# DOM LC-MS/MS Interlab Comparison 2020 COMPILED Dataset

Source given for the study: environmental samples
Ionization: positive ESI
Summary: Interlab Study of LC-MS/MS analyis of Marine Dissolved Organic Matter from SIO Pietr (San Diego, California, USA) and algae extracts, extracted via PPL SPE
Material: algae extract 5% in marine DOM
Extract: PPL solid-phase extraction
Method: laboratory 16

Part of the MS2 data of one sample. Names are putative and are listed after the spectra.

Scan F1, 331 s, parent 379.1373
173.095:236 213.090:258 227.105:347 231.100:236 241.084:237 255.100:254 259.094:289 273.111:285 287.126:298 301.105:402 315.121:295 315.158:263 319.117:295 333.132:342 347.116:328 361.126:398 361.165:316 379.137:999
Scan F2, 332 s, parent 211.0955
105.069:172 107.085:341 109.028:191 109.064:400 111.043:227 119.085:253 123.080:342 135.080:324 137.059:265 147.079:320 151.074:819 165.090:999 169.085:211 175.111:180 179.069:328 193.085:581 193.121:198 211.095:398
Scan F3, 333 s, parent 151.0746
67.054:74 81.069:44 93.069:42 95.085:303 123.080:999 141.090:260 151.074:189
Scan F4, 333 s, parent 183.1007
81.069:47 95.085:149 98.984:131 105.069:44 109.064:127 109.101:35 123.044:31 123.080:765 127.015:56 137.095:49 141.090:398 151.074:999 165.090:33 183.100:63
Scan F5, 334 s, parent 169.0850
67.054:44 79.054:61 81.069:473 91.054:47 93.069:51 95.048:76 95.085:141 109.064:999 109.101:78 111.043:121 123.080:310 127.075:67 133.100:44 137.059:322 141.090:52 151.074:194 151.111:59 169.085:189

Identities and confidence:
F1 (379.1373): Tentative composition C19H23O8+.
Peak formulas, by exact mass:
  m/z 173.095 C12H13O+
  m/z 213.090 C14H13O2+
  m/z 227.105 C15H15O2+
  m/z 231.100 C14H15O3+
  m/z 241.084 C15H13O3+
  m/z 255.100 C16H15O3+
  m/z 273.111 C16H17O4+
  m/z 287.126 C17H19O4+
  m/z 301.105 C17H17O5+
  m/z 315.121 C18H19O5+
  m/z 319.117 C17H19O6+
  m/z 333.132 C18H21O6+
  m/z 361.126 C19H21O7+
  m/z 379.137 precursor
F2 (211.0955): Ion C11H15O4+, likely [M+H]+ of C11H14O4; structure open.
Peak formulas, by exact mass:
  m/z 105.069 C8H9+
  m/z 107.085 C8H11+
  m/z 109.028 C6H5O2+
  m/z 109.064 C7H9O+
  m/z 111.043 C6H7O2+
  m/z 119.085 C9H11+
  m/z 123.080 C8H11O+
  m/z 135.080 C9H11O+
  m/z 137.059 C8H9O2+
  m/z 147.079 C10H11O+
  m/z 151.074 C9H11O2+
  m/z 165.090 C10H13O2+
  m/z 169.085 C9H13O3+
  m/z 179.069 C10H11O3+
  m/z 193.085 C11H13O3+
  m/z 211.095 precursor
F3 (151.0746): Composition C9H11O2+; not identified further.
Peak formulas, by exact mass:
  m/z 67.054 C5H7+
  m/z 81.069 C6H9+
  m/z 93.069 C7H9+
  m/z 95.085 C7H11+
  m/z 123.080 C8H11O+
  m/z 151.074 precursor
F4 (183.1007): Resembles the [M+H-H2O]+ spectrum of Vanylglycol (COc1cc(C(O)CO)ccc1O, m/z 167.0703); the precursor differs by +CH4. That gives C10H15O3+. Treat the relationship as a lead only.
Peak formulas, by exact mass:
  m/z 95.085 C7H11+
  m/z 109.064 C7H9O+
  m/z 123.080 C8H11O+
  m/z 137.095 C9H13O+
  m/z 141.090 C8H13O2+
  m/z 151.074 C9H11O2+
  m/z 165.090 C10H13O2+
  m/z 183.100 precursor
F5 (169.0850): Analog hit: Vanylglycol | COc1cc(C(O)CO)ccc1O | [M+H-H2O]+ | delta +2.0157 | +H2. Ion formula C9H13O3+. Most simply two more hydrogens (a reduced form), position undetermined. The formula is firmer than the structure. Possibly an in-source product of F2.
Peak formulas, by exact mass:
  m/z 79.054 C6H7+
  m/z 81.069 C6H9+
  m/z 91.054 C7H7+
  m/z 93.069 C7H9+
  m/z 95.048 C6H7O+
  m/z 95.085 C7H11+
  m/z 109.064 C7H9O+
  m/z 111.043 C6H7O2+
  m/z 123.080 C8H11O+
  m/z 127.075 C7H11O2+
  m/z 137.059 C8H9O2+
  m/z 141.090 C8H13O2+
  m/z 151.074 C9H11O2+
  m/z 169.085 precursor
